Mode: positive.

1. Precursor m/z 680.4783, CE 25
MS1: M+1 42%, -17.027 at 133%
**vs >50%** 495.2651 [C30H40O4P+ (C12H27N lost)]; 551.3278 [C34H48O4P+ (C8H19N lost)]; 607.3922 [C38H56O4P+ (C4H11N lost)]
**s 20-50%** 381.2992; 383.3141; 409.3307; 421.3304; 575.5014; 663.4511
**m 5-20%** 81.0703 [C6H9+]; 88.1125; 301.2223; 439.2029 [C26H32O4P+]; 561.4869
Annotation: Ion formula C42H67NO4P+; adduct and structure open. Another ion of the same compound would help confirm this. Estimated probability 0.95. RT 755 s.

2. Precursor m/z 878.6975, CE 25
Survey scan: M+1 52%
**vs >50%** 184.0729 [C5H15NO4P+]
**m 5-20%** 577.5169; 579.5323; 605.5482; 878.7099 [C52H97NO7P+ (precursor)]
**w <5%** 86.0968 [C5H12N+]; 124.9997
Annotation: Level 3: PC O-44:5 | C52H96NO7P | [M+H]+. RT 756 s.

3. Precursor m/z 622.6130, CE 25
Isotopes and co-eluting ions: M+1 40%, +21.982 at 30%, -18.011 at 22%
**vs >50%** 604.6016 [C40H78NO2+ (H2O lost)]
**s 20-50%** 284.2939
**m 5-20%** 266.2834; 302.3043; 586.5906 [C40H76NO+ (2 H2O lost)]; 622.6155 [C40H80NO3+ (precursor)]
**w <5%** 81.0704; 95.0857; 109.1011; 184.0733; 264.2680; 338.3398
Annotation: C40H80NO3+; most likely C40H79NO3 as [M+H]+. No structure assigned. Likely class: Sphingolipids. Estimated probability 0.98. RT 757 s.

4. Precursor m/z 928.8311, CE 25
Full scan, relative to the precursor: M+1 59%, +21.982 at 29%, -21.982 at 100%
**vs >50%** 81.0701 [C6H9+]; 95.0856 [C7H11+]; 102.1281 [C6H16N+]; 601.5154; 629.5477
**s 20-50%** 88.1123 [C5H14N+]; 109.1010 [C8H13+]; 121.1007 [C9H13+]; 184.0726 [C9H12O4+•]; 293.2099; 301.2035 [C19H27NO2+•]; 301.2429; 599.5001; 631.5725
Annotation: Precursor ion composition C59H110NO6+; no structure assigned. RT 759 s.

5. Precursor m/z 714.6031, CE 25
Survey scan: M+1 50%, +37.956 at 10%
**vs >50%** 369.3353
**m 5-20%** 81.0704 [C6H9+]; 95.0858 [C7H11+]; 109.1012 [C8H13+]; 293.2260 [C22H29+]; 311.2359; 385.2731 [C25H37O3+]
**w <5%** 83.0860 [C6H11+]; 85.1016 [C6H13+]; 93.0702 [C7H9+]; 107.0856 [C8H11+]; 121.1013 [C9H13+]; 131.0853 [C10H11+]; 679.5623
Annotation: Fragments are those of a diacylglycerol. Mass fits DG 20:0_22:6, C45H76O5, as [M+NH4]+. RT 761 s.

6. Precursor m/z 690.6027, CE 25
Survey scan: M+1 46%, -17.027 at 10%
**vs >50%** 341.3041; 389.3041 [C25H41O3+]
**s 20-50%** 315.2675 [C22H35O+]
**m 5-20%** 81.0703 [C6H9+]; 95.0859 [C7H11+]; 105.0700 [C8H9+]; 109.1013 [C8H13+]; 121.1013 [C9H13+]; 133.1012 [C10H13+]; 135.1167 [C10H15+]; 203.1788; 217.1948 [C16H25+]; 297.2570 [C22H33+]; 655.5643 [C43H75O4+ (H2O + NH3 lost)]
Annotation: Fragments are those of a diacylglycerol. Mass fits DG 18:0_22:4, C43H76O5, as [M+NH4]+. Double-bond positions are not determined. RT 762 s.

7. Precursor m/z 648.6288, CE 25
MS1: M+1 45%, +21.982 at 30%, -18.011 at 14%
**vs >50%** 630.6174 [C42H80NO2+ (H2O lost)]
**s 20-50%** 264.2679 [C18H34N+]; 284.2940
**m 5-20%** 266.2834; 282.2784 [C18H36NO+]; 302.3047 [C18H40NO2+]; 612.6070 [C42H78NO+ (2 H2O lost)]; 648.6292 [C42H82NO3+ (precursor)]
**w <5%** 81.0704; 95.0858; 109.1014; 252.2674; 300.2892
Annotation: Cer 18:1;O2/24:1, C42H81NO3, [M+H]+; ceramide by its class-specific fragments. RT 763 s.

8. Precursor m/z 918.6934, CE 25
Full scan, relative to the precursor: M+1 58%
**vs >50%** 184.0730 [C5H15NO4P+]
**m 5-20%** 918.6938 [C54H97NO8P+ (precursor)]
**w <5%** 86.0968 [C5H12N+]; 124.9997
Annotation: C54H97NO8P+; most likely C54H96NO8P as [M+H]+. No structure assigned. Likely class: Glycerophospholipids. Estimated probability 1.00. RT 766 s.

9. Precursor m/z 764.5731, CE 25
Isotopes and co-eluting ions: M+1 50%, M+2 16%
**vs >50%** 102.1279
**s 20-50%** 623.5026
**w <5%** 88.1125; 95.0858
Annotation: Unassigned. RT 768 s.

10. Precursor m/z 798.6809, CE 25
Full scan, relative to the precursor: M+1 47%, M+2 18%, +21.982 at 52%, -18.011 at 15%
**vs >50%** 264.2679 [C18H34N+]
**m 5-20%** 252.2679 [C17H34N+]; 282.2785 [C18H36NO+]; 600.6071 [C41H78NO+ (C6H14O7 lost)]; 618.6176 [C41H80NO2+ (C6H12O6 lost)]; 780.6702 [C47H90NO7+ (H2O lost)]
**w <5%** 354.3725; 588.6065; 602.6237
Annotation: [M+H]+ of HexCer 18:1;O2/23:0, C47H91NO8 (rule-based lipid annotation). RT 771 s.

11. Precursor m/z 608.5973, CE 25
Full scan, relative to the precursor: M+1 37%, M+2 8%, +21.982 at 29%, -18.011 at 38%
**vs >50%** 250.2524 [C17H32N+]; 264.2680 [C18H34N+]
**m 5-20%** 236.2371 [C16H30N+]; 238.2522; 268.2629 [C17H34NO+]; 282.2777; 572.5789 [C39H74NO+ (2 H2O lost)]; 590.5873 [C39H76NO2+ (H2O lost)]
**w <5%** 252.2677; 301.2179; 340.3552; 496.2672; 560.5739
Annotation: Level 3: Cer 39:1;O2 | C39H77NO3 | [M+H]+. RT 772 s.

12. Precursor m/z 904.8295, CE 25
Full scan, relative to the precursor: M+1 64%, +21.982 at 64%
**vs >50%** 184.0729 [C9H12O4+•]; 575.5006; 603.5328; 605.5512 [C39H73O4+]; 613.4814; 627.5341
**s 20-50%** 81.0700 [C6H9+]; 95.0860 [C7H11+]; 109.1011 [C8H13+]; 277.2154; 341.3021; 589.4811; 607.5677 [C39H75O4+]; 745.5963
Annotation: Level 4: C57H110NO6+. RT 772 s.

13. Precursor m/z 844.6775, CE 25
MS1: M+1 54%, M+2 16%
**vs >50%** 184.0730 [C5H15NO4P+]
**m 5-20%** 844.6778 [C48H95NO8P+ (precursor)]
**w <5%** 86.0968; 124.9997
Annotation: C48H95NO8P+; most likely C48H94NO8P as [M+H]+. No structure assigned. Likely class: Glycerophospholipids. Estimated probability 1.00. RT 773 s.

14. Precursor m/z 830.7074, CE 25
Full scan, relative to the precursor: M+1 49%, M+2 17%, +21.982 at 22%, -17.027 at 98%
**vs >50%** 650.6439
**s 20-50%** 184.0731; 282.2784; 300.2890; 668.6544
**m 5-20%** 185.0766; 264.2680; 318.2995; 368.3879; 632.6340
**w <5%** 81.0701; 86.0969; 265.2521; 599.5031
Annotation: Unassigned. RT 774 s.

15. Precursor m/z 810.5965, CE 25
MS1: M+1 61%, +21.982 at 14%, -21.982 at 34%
**vs >50%** 184.0730 [C5H15NO4P+]
**m 5-20%** 810.6036 [C46H85NO8P+ (precursor)]
**w <5%** 86.0969
Annotation: C46H85NO8P+; most likely C46H84NO8P as [M+H]+. No structure assigned. Likely class: Glycerophospholipids. Estimated probability 0.96. RT 774 s.

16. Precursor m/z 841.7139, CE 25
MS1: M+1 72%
**vs >50%** 184.0730 [C5H15NO4P+]
**w <5%** 86.0968 [C5H12N+]; 124.9997
Annotation: Lipid SM 44:2;O2 (C49H97N2O6P, [M+H]+); chains and positions are not fixed. Estimated probability 0.97. RT 774 s.

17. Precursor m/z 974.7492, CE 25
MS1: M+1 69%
**vs >50%** 264.2679 [C18H34N+]
**s 20-50%** 632.6334 [C42H82NO2+]
**m 5-20%** 252.2680 [C17H34N+]; 282.2784; 614.6232 [C42H80NO+]; 956.7375 [C54H102NO12+ (H2O lost)]
**w <5%** 292.2990; 368.3879; 602.6224 [C41H80NO+]; 616.6384
Annotation: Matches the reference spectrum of Hex2Cer 18:1;O2/24:0: C54H103NO13, ion [M+H]+. Class: dihexosylceramide. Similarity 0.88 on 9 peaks. RT 775 s.

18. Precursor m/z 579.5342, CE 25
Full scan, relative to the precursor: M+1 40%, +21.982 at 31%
**vs >50%** 579.5330 [C37H71O4+ (precursor)]
**m 5-20%** 81.0703 [C6H9+]; 83.0860 [C6H11+]; 85.1016 [C6H13+]; 95.0858 [C7H11+]; 97.1014 [C7H13+]; 109.1013 [C8H13+]; 123.1168 [C9H15+]; 239.2364 [C16H31O+]
**w <5%** 111.1169 [C8H15+]; 125.1326 [C9H17+]; 137.1322 [C10H17+]; 151.1479 [C11H19+]; 267.2674
Annotation: Ion formula C37H71O4+; adduct and structure open. Likely class: Glycerolipids. Estimated probability 0.99. RT 776 s.

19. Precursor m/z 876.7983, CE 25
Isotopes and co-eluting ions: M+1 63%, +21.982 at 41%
**vs >50%** 575.5026 [C37H67O4+]; 577.5171; 579.5323; 603.5338 [C39H71O4+]
**m 5-20%** 81.0704 [C6H9+]; 83.0859 [C6H11+]; 95.0858 [C7H11+]; 109.1014 [C8H13+]; 121.1008 [C9H13+]; 123.1166 [C9H15+]; 184.0729; 265.2518; 576.5067; 602.5225
Annotation: Lipid: TG 52:2 (C55H102O6, [M+NH4]+). Only the total of carbons and double bonds is known. RT 776 s.

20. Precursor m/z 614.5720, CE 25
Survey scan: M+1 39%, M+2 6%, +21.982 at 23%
**vs >50%** 579.5337 [C37H71O4+ (H2O + NH3 lost)]
**s 20-50%** 313.2731 [C19H37O3+]; 341.3043 [C21H41O3+]
**m 5-20%** 95.0860 [C7H11+]; 264.2686 [C18H34N+]
**w <5%** 81.0704; 83.0860; 85.1016 [C6H13+]; 97.1018; 109.1014 [C8H13+]; 111.1171; 123.1170; 239.2363; 267.2674
Annotation: Head-group and chain ions give diacylglycerol: DG 16:0_18:0, C37H72O5, [M+NH4]+. RT 777 s.

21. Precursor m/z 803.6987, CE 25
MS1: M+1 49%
**vs >50%** 184.0730 [C5H15NO4P+]
**w <5%** 86.0969; 124.9997; 185.0763
Annotation: C46H96N2O6P+; most likely C46H95N2O6P as [M+H]+. No structure assigned. Likely class: Sphingolipids. Estimated probability 0.98. RT 778 s.

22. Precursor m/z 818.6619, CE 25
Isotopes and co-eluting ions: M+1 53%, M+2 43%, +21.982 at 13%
**vs >50%** 184.0730 [C5H15NO4P+]
**s 20-50%** 185.0763
**m 5-20%** 186.0773 [C8H12NO4+]
**w <5%** 86.0968 [C5H12N+]; 124.9997
Annotation: [M+H]+ of PC 38:0, C46H92NO8P (rule-based lipid annotation). RT 779 s.

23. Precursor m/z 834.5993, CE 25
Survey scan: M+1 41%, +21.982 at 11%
**vs >50%** 184.0730 [C5H15NO4P+]
**m 5-20%** 86.0968 [C5H12N+]; 834.5912
**w <5%** 124.9997
Annotation: [M+H]+ of PC 40:6, C48H84NO8P (rule-based lipid annotation). RT 780 s.

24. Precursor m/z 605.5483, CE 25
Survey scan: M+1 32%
**vs >50%** 605.5488 [C39H73O4+ (precursor)]
**m 5-20%** 81.0703 [C6H9+]; 83.0860 [C6H11+]; 85.1016 [C6H13+]; 95.0858 [C7H11+]; 97.1014 [C7H13+]; 109.1013 [C8H13+]; 111.1170 [C8H15+]; 121.1013 [C9H13+]; 123.1168 [C9H15+]; 135.1166 [C10H15+]; 197.0806 [C10H13O4+]; 265.2508
**w <5%** 267.2672
Annotation: Ion formula C39H73O4+; adduct and structure open. Likely class: Glycerolipids. Estimated probability 1.00. RT 782 s.

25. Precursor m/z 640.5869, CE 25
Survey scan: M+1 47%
**vs >50%** 339.2885 [C21H39O3+]; 341.3041 [C21H41O3+]; 605.5495 [C39H73O4+ (H2O + NH3 lost)]
**m 5-20%** 81.0702 [C6H9+]; 95.0857 [C7H11+]; 97.1014 [C7H13+]; 109.1014 [C8H13+]; 265.2518
**w <5%** 83.0860 [C6H11+]; 85.1016; 111.1168; 123.1165; 135.1160; 301.2089
Annotation: Head-group and chain ions give diacylglycerol: DG 18:0_18:1, C39H74O5, [M+NH4]+. RT 783 s.

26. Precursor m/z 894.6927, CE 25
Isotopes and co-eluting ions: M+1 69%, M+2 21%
**vs >50%** 184.0729 [C5H15NO4P+]
**m 5-20%** 894.6934 [C52H97NO8P+ (precursor)]
**w <5%** 86.0968 [C5H12N+]; 124.9997
Annotation: C52H97NO8P+; most likely C52H96NO8P as [M+H]+. No structure assigned. Likely class: Glycerophospholipids. Estimated probability 0.98. RT 784 s.

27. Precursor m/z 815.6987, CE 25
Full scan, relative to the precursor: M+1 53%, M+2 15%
**vs >50%** 184.0730 [C5H15NO4P+]
**w <5%** 86.0968; 124.9998
Annotation: Lipid SM 42:1;O2 (C47H95N2O6P, [M+H]+); chains and positions are not fixed. Estimated probability 0.92. RT 785 s.

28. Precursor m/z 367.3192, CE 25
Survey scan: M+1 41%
**vs >50%** 367.3199 [C23H43O3+ (precursor)]
**m 5-20%** 81.0703 [C6H9+]; 83.0860 [C6H11+]; 95.0859 [C7H11+]; 97.1013 [C7H13+]; 109.1013 [C8H13+]; 111.1170 [C8H15+]; 121.1014 [C9H13+]; 123.1170 [C9H15+]; 135.1168 [C10H15+]; 293.2823
**w <5%** 107.0856 [C8H11+]; 149.1322 [C11H17+]; 301.2362
Annotation: Ion formula C23H43O3+; adduct and structure open. Likely class: Glycerolipids. Estimated probability 1.00. RT 785 s.

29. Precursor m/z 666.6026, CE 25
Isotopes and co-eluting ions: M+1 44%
**vs >50%** 339.2885 [C21H39O3+]; 367.3199 [C23H43O3+]; 631.5649 [C41H75O4+ (H2O + NH3 lost)]
**m 5-20%** 81.0704 [C6H9+]; 83.0860 [C6H11+]; 95.0857 [C7H11+]; 97.1015 [C7H13+]; 109.1013 [C8H13+]; 121.1015 [C9H13+]; 135.1164 [C10H15+]; 265.2523 [C18H33O+]; 293.2827
**w <5%** 111.1171; 369.3357 [C23H45O3+]
Annotation: Head-group and chain ions give diacylglycerol: DG 18:1_20:1, C41H76O5, [M+NH4]+. RT 786 s.

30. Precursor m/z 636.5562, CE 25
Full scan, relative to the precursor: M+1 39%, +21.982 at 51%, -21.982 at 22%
**vs >50%** 337.2727; 339.2886 [C21H39O3+]; 601.5183 [C39H69O4+ (H2O + NH3 lost)]
**m 5-20%** 81.0703 [C6H9+]; 95.0860 [C7H11+]; 97.1014 [C7H13+]; 109.1015 [C8H13+]; 121.1016 [C9H13+]; 135.1167 [C10H15+]; 263.2340; 301.2204; 338.2752; 618.6188
**w <5%** 123.1169 [C9H15+]
Annotation: diacylglycerol; DG 18:1_18:2; C39H70O5; [M+NH4]+. Double-bond positions are not determined. RT 794 s.

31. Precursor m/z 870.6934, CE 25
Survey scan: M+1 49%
**vs >50%** 184.0730 [C5H15NO4P+]
**m 5-20%** 870.6936 [C50H97NO8P+ (precursor)]
**w <5%** 86.0968
Annotation: C50H97NO8P+; most likely C50H96NO8P as [M+H]+. No structure assigned. Likely class: Glycerophospholipids. Estimated probability 0.98. RT 795 s.

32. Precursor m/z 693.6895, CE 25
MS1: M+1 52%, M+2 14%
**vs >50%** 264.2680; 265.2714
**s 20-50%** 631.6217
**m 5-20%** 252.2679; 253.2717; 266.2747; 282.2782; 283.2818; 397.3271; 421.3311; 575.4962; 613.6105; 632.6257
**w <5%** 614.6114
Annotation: Not annotated. RT 796 s.

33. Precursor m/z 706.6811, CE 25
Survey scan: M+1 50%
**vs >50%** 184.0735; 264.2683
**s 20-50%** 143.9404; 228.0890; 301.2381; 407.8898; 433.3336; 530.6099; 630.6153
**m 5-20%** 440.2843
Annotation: Not annotated. RT 796 s.

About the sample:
Species: Mus musculus
Mass spectrometer: Thermo Q Exactive Plus Orbitrap
Study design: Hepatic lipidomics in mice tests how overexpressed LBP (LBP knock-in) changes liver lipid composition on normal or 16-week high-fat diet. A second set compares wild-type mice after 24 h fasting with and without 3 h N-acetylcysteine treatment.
Method: positive mode, reversed phase C18
Material: liver
Genotype: wild type
Treatment: 24 h fasting, no NAC
Run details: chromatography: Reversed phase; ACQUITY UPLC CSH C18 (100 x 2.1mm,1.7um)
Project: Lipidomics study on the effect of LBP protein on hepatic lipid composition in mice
